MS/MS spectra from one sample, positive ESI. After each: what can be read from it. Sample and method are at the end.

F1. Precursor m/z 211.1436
strong (>30%): 211.1447 [precursor] 110.0852
medium (5-30%): 109.0790 123.0928 [C7H11N2+ loss of C4H8O2]
weak (<5%): 95.0633 193.1340 [C11H17N2O+ loss of H2O] 124.1004 128.9529 165.1389 111.0945 68.0522 97.0769 136.1009 137.1094 84.9653 151.1240
C11H19N2O2+; most likely C11H18N2O2 as [M+H]+. No structure assigned. Confidence 0.94. tR 5.6 min.

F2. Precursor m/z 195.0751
strong (>30%): 149.0737 [C8H9N2O+ loss of CH2O2] 120.0452 [C7H6NO+ loss of C2H5NO2]
medium (5-30%): 93.0613 94.0658 [C6H8N+] 78.0377
weak (<5%): 92.0500 [C6H6N+] 106.0304 195.0782 [precursor] 134.0481 108.0454 65.0399 121.0759
C9H11N2O3+; most likely C9H10N2O3 as [M+H]+. No structure assigned. Likely class: Carboxylic acids and derivatives. Confidence 0.91. tR 5.6 min.
Candidates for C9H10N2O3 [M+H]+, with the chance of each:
- 0.07 2-[(6-methylpyridine-3-carbonyl)amino]acetic acid, Cc1ccc(C(=O)NCC(=O)O)cn1 (in silico)
- 0.03 2-[(2-methylpyridine-3-carbonyl)amino]acetic acid, Cc1ncccc1C(=O)NCC(=O)O (in silico)
- 0.90 something else

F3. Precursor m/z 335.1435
strong (>30%): 181.0509 [C9H9O4+] 135.0469 134.0608 [C8H8NO+] 180.0709 110.0614 [C6H8NO+] 152.0719 [C8H10NO2+] 196.0938 74.0636 198.0784 [C9H12NO4+] 299.1215
medium (5-30%): 154.0887 [C8H12NO2+] 221.0907 98.0609 [C5H8NO+] 136.0761 [C8H10NO+] 60.0464 [C2H6NO+] 82.0668 [C5H8N+] 193.0965 222.0759 239.1014 179.0916 [C7H15O5+] 187.1078 [C8H15N2O3+] 240.0911 257.1138 [C11H17N2O5+ loss of C2H6O3] 70.0688 86.0606 [C4H8NO+] 104.0742 107.0527 109.0788
C13H23N2O8+; most likely C13H22N2O8 as [M+H]+. No structure assigned. Confidence 0.94. tR 5.4 min.
Candidates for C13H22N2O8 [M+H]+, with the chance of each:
- 0.13 5,7-Di-N-acetyl-legionaminic acid, CC(=O)NC(C(C)O)C1OC(O)(C(=O)O)CC(O)C1NC(C)=O
- 0.08 5,7-diacetamido-4,6,8-trihydroxy-2-oxononanoic acid, CC(=O)NC(C(C)O)C(O)C(NC(C)=O)C(O)CC(=O)C(=O)O
- 0.79 something else

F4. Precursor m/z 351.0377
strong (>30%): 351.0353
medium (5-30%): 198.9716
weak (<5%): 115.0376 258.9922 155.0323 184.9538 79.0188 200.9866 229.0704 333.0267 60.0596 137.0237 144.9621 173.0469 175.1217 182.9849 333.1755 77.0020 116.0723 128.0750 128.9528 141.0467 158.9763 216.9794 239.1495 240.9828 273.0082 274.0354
Unassigned. tR 5.6 min.

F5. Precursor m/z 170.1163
strong (>30%): 170.1183 [precursor]
medium (5-30%): 128.0718 [C6H10NO2+ loss of C3H6]
weak (<5%): 84.0828 [C5H10N+ loss of C4H6O2] 83.0743 124.1128 [C8H14N+ loss of CH2O2] 58.0692 55.0574 43.0565 100.0779 [C5H10NO+ loss of C4H6O] 82.0656 [C5H8N+ loss of C4H8O2]
C9H16NO2+; most likely C9H15NO2 as [M+H]+. No structure assigned. Confidence 0.90. tR 5.4 min.

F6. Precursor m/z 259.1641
strong (>30%): 114.0929 [C6H12NO+]
medium (5-30%): 214.1424 100.0778 [C5H10NO+] 96.0839 111.0470
weak (<5%): 69.0715 [C5H9+] 83.0526 128.0702 [C6H10NO2+] 101.0615 178.1246 115.0752 97.0658 [C6H9O+] 55.0564 110.0630 132.1042 [C6H14NO2+]
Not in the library, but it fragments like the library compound (CCCC(=O)NCCCCCC(=O)O) offset by +57.0215 = +C2H3NO. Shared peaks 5, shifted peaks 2. Formula C12H22N2O4, [M+H]+. The formula is firmer than the structure. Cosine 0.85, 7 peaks. tR 5.2 min.

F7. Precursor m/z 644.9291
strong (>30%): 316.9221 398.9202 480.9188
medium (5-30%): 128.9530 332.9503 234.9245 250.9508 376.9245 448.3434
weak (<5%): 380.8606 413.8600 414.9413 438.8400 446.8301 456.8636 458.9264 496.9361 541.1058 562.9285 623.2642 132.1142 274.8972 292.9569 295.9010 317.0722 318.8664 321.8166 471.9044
No annotation. tR 5.5 min.

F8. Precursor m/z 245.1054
strong (>30%): 184.0928 [C8H14N3S+ loss of CH3NO2] 113.1104 100.0778 [C5H10NO+]
medium (5-30%): 125.0178 [C5H5N2S+] 58.0671 [C3H8N+] 98.0081 [C4H4NS+] 59.0759 67.0439 60.0824 [C3H10N+]
weak (<5%): 200.1268 169.0058 114.0914 111.0440 101.0615 141.0133 81.0478 55.0564 164.1093 228.0845
Composition C9H17N4O2S+; not identified further. Confidence 0.95. tR 5.2 min.

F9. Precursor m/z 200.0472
strong (>30%): 127.0324 [C5H7N2S+ loss of C2H3NO2]
medium (5-30%): 70.0678 98.9760 56.0515 [C3H6N+]
weak (<5%): 112.0787 86.0060 97.0382 100.0245 154.0454 42.0355 43.0326 54.9897 68.0534 69.0470 72.0865 95.0619 98.0611 109.0731
C7H10N3O2S+; most likely C7H9N3O2S as [M+H]+. No structure assigned. Confidence 0.91. tR 5.7 min.
Candidates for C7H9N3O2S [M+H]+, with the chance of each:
- 0.29 Nc1nc2c(s1)CNC(C(=O)O)C2
- 0.71 something else

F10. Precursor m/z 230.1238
strong (>30%): 188.1032 [C7H14N3O3+ loss of CH2N2] 213.0950 112.0533
medium (5-30%): 128.9560 84.0571 [C3H6N3+]
weak (<5%): 83.0513 94.0397 113.0462 137.0468 152.0859 43.0316 56.0514 57.0373 62.9858 69.0481 80.0502 82.0694 85.0404 88.0562 100.0751 109.0496 124.0502 139.0661 170.0945 195.0838 42.0355 67.0347 81.0542
Composition C8H16N5O3+; not identified further. Confidence 0.95. tR 5.5 min.

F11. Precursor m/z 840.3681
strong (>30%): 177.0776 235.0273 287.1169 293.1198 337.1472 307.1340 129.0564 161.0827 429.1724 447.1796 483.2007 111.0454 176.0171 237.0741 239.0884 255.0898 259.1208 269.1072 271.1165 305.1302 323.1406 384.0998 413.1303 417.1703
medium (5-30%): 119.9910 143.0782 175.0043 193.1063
Not annotated. tR 5.3 min.

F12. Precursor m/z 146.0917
strong (>30%): 86.0620 [C4H8NO+ loss of CH4N2O] 87.0464 45.0364 43.0206 69.0353 [C4H5O+ loss of CH7N3O]
medium (5-30%): 60.0574 56.0525 55.0575 41.0410 82.0682 83.0641 111.0544 58.0660 44.0162
weak (<5%): 68.0522 100.0779 57.0723 112.0518 101.0813 104.0729 [C4H10NO2+ loss of CH2N2]
Level 2: 4-guanidinobutanoic acid | C5H11N3O2 | [M+H]+ | N=C(N)NCCCC(=O)O. Class: Organic acids and derivatives > Carboxylic acids and derivatives. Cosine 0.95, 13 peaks. tR 5.6 min.

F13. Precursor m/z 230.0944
strong (>30%): 127.0354
medium (5-30%): 69.0586 100.0244 60.0835 68.0510 [C4H6N+] 170.1531
weak (<5%): 143.0296 [C5H7N2OS+ loss of C4H9NO] 83.0641 67.0428 86.0059 [C3H4NS+] 94.0533 186.1117 41.0410 58.9970 71.0889 85.0663 93.0448 111.0499 42.0382 44.0535 82.0668 84.0854 88.1129 98.0095 110.0084 114.0959 118.0884 128.0654
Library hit: Ergothioneine; C9H15N3O2S; [M+H]+; C[N+](C)(C)C(Cc1c[nH]c(=S)[nH]1)C(=O)[O-]. Compound class: Organic acids and derivatives > Carboxylic acids and derivatives. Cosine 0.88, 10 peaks. tR 5.1 min.

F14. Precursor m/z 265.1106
strong (>30%): 122.0719 [C6H8N3+]
medium (5-30%): 144.0481 [C6H10NOS+] 81.0478
weak (<5%): 114.0929 42.0363 113.0311 118.0869
Composition C12H17N4OS+; not identified further. Likely class: Diazines. Confidence 1.00. tR 5.4 min.

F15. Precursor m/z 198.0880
strong (>30%): 139.0162 [C3H8O4P+ loss of C3H9N] 86.0984 [C5H12N+] 113.0012 [CH6O4P+ loss of C5H11N]
medium (5-30%): 71.0746 45.0363 152.0407 94.9905 [CH4O3P+] 70.0665 [C4H8N+] 166.0609 60.0813 [C3H10N+] 108.0130
weak (<5%): 104.1100 56.0514 [C3H6N+] 43.0574 42.0372 170.1512 134.0282 44.0525 198.0883 [precursor]
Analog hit: Phosphocholine | C[N+](C)(C)CCOP(=O)([O-])O | [M+H]+ | delta +14.0157 | +CH2. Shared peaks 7, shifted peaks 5. Formula C6H16NO4P, [M+H]+. Likely change: one more CH2 (methylated form or homolog). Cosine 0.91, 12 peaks. tR 5.4 min.

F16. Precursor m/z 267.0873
strong (>30%): 192.0573 [C7H11N3NaS+ loss of C2H5NO2] 162.9932 191.0517
medium (5-30%): 180.0257 [C7H6N3OS+ loss of C2H10NNaO] 110.0718 [C5H8N3+] 85.0313 176.0806 [C7H11N3NaO+ loss of C2H5NOS] 178.0758 250.0918 84.0454 [C4H6NO+] 249.1038
weak (<5%): 80.0489 81.0440 83.0487 95.0659 96.0453 [C5H6NO+] 98.9857 100.0834 101.0586 111.0425 [C4H8NaO2+] 122.0751 [C3H12N3S+] 123.0583 [C3H11N2OS+] 134.9964 144.1004 147.0045 149.0202 155.0654 [C7H11N2S+] 156.0838 [C6H15NNaS+]
Composition C9H16N4NaO2S+; not identified further. Another ion of the same compound would help confirm this. Confidence 0.93. tR 5.2 min.

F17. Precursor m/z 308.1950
strong (>30%): 84.0816 [C5H10N+] 130.0867 [C6H12NO2+] 137.1094 [C8H13N2+] 308.1994 [precursor]
medium (5-30%): 126.0949 85.0677 60.0487 67.0555 [C5H7+] 102.0912 [C5H12NO+] 86.0986 [C5H12N+] 100.1173 172.1001 266.1880 [C14H24N3O2+ loss of C2H2O]
weak (<5%): 74.0263 113.0612 [C6H9O2+] 43.0197 56.0504 83.0885 138.1133 154.0872 264.1629 72.0448 88.0418 95.0523 128.0385 164.1419 208.1072 209.1687
Composition C16H26N3O3+; not identified further. Likely class: Carboxylic acids and derivatives. Confidence 1.00. tR 5.1 min.
Candidates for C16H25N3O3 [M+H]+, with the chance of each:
- 0.09 CC(=O)NC(CCCCn1c(C)nc2c1CCCC2)C(=O)O (in silico)
- 0.04 CC(=O)NC(CCCCn1ccnc1C1CCCC1)C(=O)O (in silico)
- 0.87 something else

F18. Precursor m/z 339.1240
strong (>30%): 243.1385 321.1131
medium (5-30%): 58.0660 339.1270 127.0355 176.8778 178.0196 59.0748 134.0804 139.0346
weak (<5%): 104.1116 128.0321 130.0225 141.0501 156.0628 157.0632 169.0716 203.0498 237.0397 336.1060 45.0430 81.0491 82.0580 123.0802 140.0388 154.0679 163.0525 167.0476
No confident match or formula. tR 5.2 min.

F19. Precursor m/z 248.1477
strong (>30%): 85.0301 [C4H5O2+]
medium (5-30%): 103.0405 [C4H7O3+] 241.1575 60.0858
weak (<5%): 143.0281 127.0324 130.0515 144.1023 57.0363 118.0871 119.0879 248.1492 [precursor] 43.0215 45.0336 58.0672 87.0439 189.0759
[M+H]+ of CAR 4:0;O, C11H21NO5 (rule-based lipid annotation). Only the carbons, unsaturation and extra oxygens of the chain are known. tR 5.1 min.

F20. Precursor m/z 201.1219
strong (>30%): 155.1199 [C8H15N2O+ loss of CH2O2] 201.1242 [precursor] 84.0829 [C5H10N+]
medium (5-30%): 58.0672 [C3H8N+] 138.0225
weak (<5%): 128.1069 [C7H14NO+ loss of C2H3NO2] 98.0972 156.1419 116.1102 56.0546 57.0745 127.0340 71.0511 72.0829
Composition C9H17N2O3+; not identified further. Likely class: Carboxylic acids and derivatives. Confidence 1.00. tR 5.7 min.

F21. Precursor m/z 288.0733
strong (>30%): 138.0241 [C3H8NO3S+] 97.0312 252.0560 [C8H14NO6S+ loss of 2 H2O] 104.9953
medium (5-30%): 204.0344 [C7H10NO4S+ loss of CH8O4] 270.0629 126.0223 [C2H8NO3S+] 168.0354 [C4H10NO4S+] 112.0459 180.0335 [C5H10NO4S+] 192.0400 69.0365 81.0365 115.0422 120.0144 125.0493 127.0403 [C6H7O3+] 143.0634 164.0428 234.0464 [C8H12NO5S+ loss of 3 H2O]
weak (<5%): 85.0314 108.0132 [C2H6NO2S+] 109.0320 [C3H9O2S+] 128.9545 152.0427 154.0558 [C4H12NO3S+] 188.0416 [C3H10NO8+] 56.0536
C8H18NO8S+; most likely C8H17NO8S as [M+H]+. No structure assigned. Likely class: Organic sulfonic acids and derivatives. Confidence 0.96. tR 5.6 min.
Candidates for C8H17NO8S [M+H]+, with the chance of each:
- 0.48 O=C(CNCCS(=O)(=O)O)C(O)C(O)C(O)CO
- 0.52 something else

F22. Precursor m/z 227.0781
strong (>30%): 100.1131 [C6H14N+]
medium (5-30%): 130.0515 [C5H8NO3+ loss of C3H8KN] 55.0585 85.0301 [C4H5O2+] 83.0885 84.0468 60.0847
weak (<5%): 102.0586 209.1626 95.0153 96.0826
Composition C8H16KN2O3+; not identified further. Another ion of the same compound would help confirm this. Confidence 0.98. tR 5.1 min.

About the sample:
Organism: Haliotis discus hannai
Instrument: ABI Sciex 5600 TripleTOF
This injection: method: positive ion mode, HILIC; acclimation: 30 °C for 62 days; material: hepatopancreas; treatment: 31 °C acute heat for 3 hours; heat exposure: group H exposure to 31°C for 3hours; chromatography: HILIC; Acquity UPLC BEH Amide (100 x 2.1mm, 1.7µm)
Title: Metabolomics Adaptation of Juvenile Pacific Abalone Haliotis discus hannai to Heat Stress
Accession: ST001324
